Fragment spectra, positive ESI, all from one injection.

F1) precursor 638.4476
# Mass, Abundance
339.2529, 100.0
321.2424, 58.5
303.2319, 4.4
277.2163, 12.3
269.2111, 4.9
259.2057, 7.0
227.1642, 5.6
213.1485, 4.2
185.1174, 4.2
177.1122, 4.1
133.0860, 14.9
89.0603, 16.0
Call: Likely formula C32H60O11 ([M+NH4]+, ion C32H64NO11+). Estimated probability 0.92. tR 41.1 min.
Peak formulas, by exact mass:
89.0603 C4H9O2+
133.0860 C6H13O3+
177.1122 C8H17O4+
185.1174 C10H17O3+
213.1485 C12H21O3+
227.1642 C13H23O3+
259.2057 C18H27O+
269.2111 C16H29O3+
277.2163 C18H29O2+
303.2319 C20H31O2+
321.2424 C20H33O3+
339.2529 C20H35O4+

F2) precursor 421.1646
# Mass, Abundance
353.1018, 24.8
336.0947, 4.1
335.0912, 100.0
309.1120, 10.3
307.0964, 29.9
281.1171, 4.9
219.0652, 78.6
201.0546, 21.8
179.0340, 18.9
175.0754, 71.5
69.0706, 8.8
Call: The ion is C25H25O6+. Estimated probability 0.99. tR 41.1 min.
Peak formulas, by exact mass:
69.0706 C5H9+
175.0754 C11H11O2+
179.0340 C9H7O4+
201.0546 C12H9O3+
219.0652 C12H11O4+
281.1171 C18H17O3+
307.0964 C19H15O4+
309.1120 C19H17O4+
335.0912 C20H15O5+ loss of C5H10O
353.1018 C20H17O6+ loss of C5H8

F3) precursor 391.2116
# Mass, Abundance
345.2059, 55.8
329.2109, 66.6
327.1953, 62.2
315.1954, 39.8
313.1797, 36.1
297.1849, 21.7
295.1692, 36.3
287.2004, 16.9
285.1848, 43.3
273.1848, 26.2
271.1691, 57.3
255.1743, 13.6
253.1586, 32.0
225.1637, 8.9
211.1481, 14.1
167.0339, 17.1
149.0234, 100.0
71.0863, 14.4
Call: The ion is C22H31O6+. Estimated probability 1.00. tR 41.1 min.
Peak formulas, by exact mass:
71.0863 C5H11+
149.0234 C8H5O3+
167.0339 C8H7O4+
211.1481 C16H19+
225.1637 C17H21+
253.1586 C18H21O+
255.1743 C18H23O+
271.1691 C18H23O2+
273.1848 C18H25O2+
285.1848 C19H25O2+
287.2004 C19H27O2+
295.1692 C20H23O2+ loss of C2H8O4
297.1849 C20H25O2+ loss of C2H6O4
313.1797 C20H25O3+ loss of C2H6O3
315.1954 C20H27O3+ loss of C2H4O3
327.1953 C21H27O3+ loss of CH2O2 + H2O
329.2109 C21H29O3+ loss of CH2O3
345.2059 C21H29O4+ loss of CH2O2

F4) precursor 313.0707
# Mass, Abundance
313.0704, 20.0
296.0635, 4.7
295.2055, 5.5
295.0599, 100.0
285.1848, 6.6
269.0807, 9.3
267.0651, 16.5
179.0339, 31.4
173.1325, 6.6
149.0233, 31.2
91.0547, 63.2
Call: The ion is C17H13O6+. Estimated probability 1.00. tR 41.2 min.
Peak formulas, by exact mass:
91.0547 C7H7+
149.0233 C8H5O3+
179.0339 C9H7O4+
267.0651 C16H11O4+ loss of CH2O2
269.0807 C16H13O4+ loss of CO2
295.0599 C17H11O5+ loss of H2O
313.0704 C17H13O6+ precursor

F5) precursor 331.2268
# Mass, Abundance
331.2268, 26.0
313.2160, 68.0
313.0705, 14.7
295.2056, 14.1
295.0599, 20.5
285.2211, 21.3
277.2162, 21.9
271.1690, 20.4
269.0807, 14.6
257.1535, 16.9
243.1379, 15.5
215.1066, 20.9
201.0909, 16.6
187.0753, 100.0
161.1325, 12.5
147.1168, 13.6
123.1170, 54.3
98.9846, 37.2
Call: The ion is C21H31O3+. Estimated probability 1.00. tR 41.2 min.
Peak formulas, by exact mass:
123.1170 C9H15+
147.1168 C11H15+
161.1325 C12H17+
187.0753 C12H11O2+
201.0909 C13H13O2+
215.1066 C14H15O2+
243.1379 C16H19O2+ loss of C5H12O
257.1535 C17H21O2+ loss of C4H10O
271.1690 C18H23O2+ loss of C3H8O
277.2162 C18H29O2+ loss of C3H2O
285.2211 C20H29O+ loss of CH2O2
295.2056 C21H27O+ loss of 2 H2O
313.2160 C21H29O2+ loss of H2O
331.2268 C21H31O3+ precursor

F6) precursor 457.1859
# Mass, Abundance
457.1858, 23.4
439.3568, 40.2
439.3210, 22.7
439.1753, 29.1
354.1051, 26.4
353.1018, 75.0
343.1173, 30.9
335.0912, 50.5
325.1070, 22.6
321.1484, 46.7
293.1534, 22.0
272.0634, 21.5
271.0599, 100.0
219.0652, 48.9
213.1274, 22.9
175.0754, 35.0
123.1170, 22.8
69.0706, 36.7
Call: The ion is C25H29O8+. Estimated probability 0.97. tR 41.3 min.
Peak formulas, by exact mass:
69.0706 C5H9+
123.1170 C9H15+
175.0754 C11H11O2+
213.1274 C15H17O+
219.0652 C12H11O4+
271.0599 C15H11O5+
293.1534 C20H21O2+
321.1484 C21H21O3+
325.1070 C19H17O5+
343.1173 C19H19O6+
353.1018 C20H17O6+
439.1753 C25H27O7+ loss of H2O
457.1858 C25H29O8+ precursor

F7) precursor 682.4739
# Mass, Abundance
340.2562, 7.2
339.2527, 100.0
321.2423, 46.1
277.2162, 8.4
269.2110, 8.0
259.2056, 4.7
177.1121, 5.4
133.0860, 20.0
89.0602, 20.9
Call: Likely formula C34H64O12 ([M+NH4]+, ion C34H68NO12+). Estimated probability 0.90. tR 41.3 min.
Peak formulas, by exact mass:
89.0602 C4H9O2+
133.0860 C6H13O3+
177.1121 C8H17O4+
259.2056 C18H27O+
269.2110 C16H29O3+
277.2162 C18H29O2+
321.2423 C20H33O3+
339.2527 C20H35O4+

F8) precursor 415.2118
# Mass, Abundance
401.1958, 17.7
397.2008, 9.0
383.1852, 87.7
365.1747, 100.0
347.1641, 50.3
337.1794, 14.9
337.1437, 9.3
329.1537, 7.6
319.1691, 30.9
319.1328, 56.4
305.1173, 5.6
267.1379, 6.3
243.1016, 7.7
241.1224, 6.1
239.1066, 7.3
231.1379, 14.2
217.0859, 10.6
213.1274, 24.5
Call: The ion is C24H31O6+. Estimated probability 1.00. tR 41.3 min.
Peak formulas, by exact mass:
213.1274 C15H17O+
217.0859 C13H13O3+
231.1379 C15H19O2+
239.1066 C16H15O2+
241.1224 C16H17O2+
243.1016 C15H15O3+
267.1379 C18H19O2+
319.1328 C21H19O3+ loss of C3H12O3
319.1691 C22H23O2+ loss of C2H8O4
329.1537 C23H21O2+ loss of CH10O4
337.1437 C21H21O4+ loss of C3H10O2
337.1794 C22H25O3+ loss of C2H6O3
347.1641 C23H23O3+ loss of CH8O3
365.1747 C23H25O4+ loss of CH6O2
383.1852 C23H27O5+ loss of CH4O
397.2008 C24H29O5+ loss of H2O
401.1958 C23H29O6+ loss of CH2

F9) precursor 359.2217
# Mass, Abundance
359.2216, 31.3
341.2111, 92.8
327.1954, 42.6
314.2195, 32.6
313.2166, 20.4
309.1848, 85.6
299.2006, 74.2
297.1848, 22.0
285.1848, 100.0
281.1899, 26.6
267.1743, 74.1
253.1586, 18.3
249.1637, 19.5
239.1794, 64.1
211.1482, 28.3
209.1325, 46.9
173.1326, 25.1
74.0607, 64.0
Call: The ion is C22H31O4+. Estimated probability 1.00. tR 41.3 min.
Peak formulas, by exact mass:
173.1326 C13H17+
209.1325 C16H17+
211.1482 C16H19+
239.1794 C18H23+
249.1637 C19H21+
253.1586 C18H21O+
267.1743 C19H23O+ loss of C3H8O3
281.1899 C20H25O+ loss of C2H6O3
285.1848 C19H25O2+ loss of C3H6O2
297.1848 C20H25O2+ loss of C2H6O2
299.2006 C20H27O2+ loss of C2H4O2
309.1848 C21H25O2+ loss of CH6O2
313.2166 C21H29O2+ loss of CH2O2
327.1954 C21H27O3+ loss of CH4O
341.2111 C22H29O3+ loss of H2O
359.2216 C22H31O4+ precursor

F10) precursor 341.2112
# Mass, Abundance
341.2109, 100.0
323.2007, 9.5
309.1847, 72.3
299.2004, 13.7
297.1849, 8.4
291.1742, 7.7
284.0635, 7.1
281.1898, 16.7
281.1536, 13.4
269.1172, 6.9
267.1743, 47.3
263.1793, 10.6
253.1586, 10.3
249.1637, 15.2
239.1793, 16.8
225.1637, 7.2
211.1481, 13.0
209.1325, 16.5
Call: The ion is C22H29O3+. Estimated probability 1.00. tR 41.3 min.
Peak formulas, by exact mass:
209.1325 C16H17+
211.1481 C16H19+
225.1637 C17H21+
239.1793 C18H23+
249.1637 C19H21+ loss of C3H8O3
253.1586 C18H21O+ loss of C4H8O2
263.1793 C20H23+ loss of C2H6O3
267.1743 C19H23O+ loss of C3H6O2
269.1172 C17H17O3+ loss of C5H12
281.1536 C19H21O2+ loss of C3H8O
281.1898 C20H25O+ loss of C2H4O2
291.1742 C21H23O+ loss of CH6O2
297.1849 C20H25O2+ loss of C2H4O
299.2004 C20H27O2+ loss of C2H2O
309.1847 C21H25O2+ loss of CH4O
323.2007 C22H27O2+ loss of H2O
341.2109 C22H29O3+ precursor

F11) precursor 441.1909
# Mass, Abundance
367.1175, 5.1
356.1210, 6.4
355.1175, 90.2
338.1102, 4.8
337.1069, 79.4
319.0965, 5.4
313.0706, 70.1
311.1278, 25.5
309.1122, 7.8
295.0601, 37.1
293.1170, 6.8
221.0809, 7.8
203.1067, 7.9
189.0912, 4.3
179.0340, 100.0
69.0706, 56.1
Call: The ion is C25H29O7+. May be an in-source fragment. Estimated probability 0.99. tR 41.3 min.
Peak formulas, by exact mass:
69.0706 C5H9+
179.0340 C9H7O4+
189.0912 C12H13O2+
203.1067 C13H15O2+
221.0809 C12H13O4+
293.1170 C19H17O3+
295.0601 C17H11O5+
309.1122 C19H17O4+
311.1278 C19H19O4+
313.0706 C17H13O6+
337.1069 C20H17O5+
355.1175 C20H19O6+ loss of C5H10O
367.1175 C21H19O6+ loss of C4H10O

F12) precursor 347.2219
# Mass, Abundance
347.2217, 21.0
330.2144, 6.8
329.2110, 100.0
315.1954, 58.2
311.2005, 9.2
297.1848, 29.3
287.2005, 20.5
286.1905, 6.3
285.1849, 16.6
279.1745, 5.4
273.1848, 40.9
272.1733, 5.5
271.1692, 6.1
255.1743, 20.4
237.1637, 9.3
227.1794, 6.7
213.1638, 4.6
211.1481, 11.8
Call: Likely formula C21H30O4 ([M+H]+, ion C21H31O4+). Estimated probability 0.89. tR 41.3 min.
Peak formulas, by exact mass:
211.1481 C16H19+
213.1638 C16H21+
227.1794 C17H23+
237.1637 C18H21+
255.1743 C18H23O+ loss of C3H8O3
271.1692 C18H23O2+ loss of C3H8O2
273.1848 C18H25O2+ loss of C3H6O2
279.1745 C20H23O+ loss of CH8O3
285.1849 C19H25O2+ loss of C2H6O2
287.2005 C19H27O2+ loss of C2H4O2
297.1848 C20H25O2+ loss of CH6O2
311.2005 C21H27O2+ loss of 2 H2O
315.1954 C20H27O3+ loss of CH4O
329.2110 C21H29O3+ loss of H2O
347.2217 C21H31O4+ precursor

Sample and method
Organism: Aspergillus nidulans
MS platform: Q Exactive
Preparation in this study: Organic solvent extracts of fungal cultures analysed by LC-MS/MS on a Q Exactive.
Sample: extract: organic solvent extract; strain: FGSC A4; genotype: wild type
Dataset: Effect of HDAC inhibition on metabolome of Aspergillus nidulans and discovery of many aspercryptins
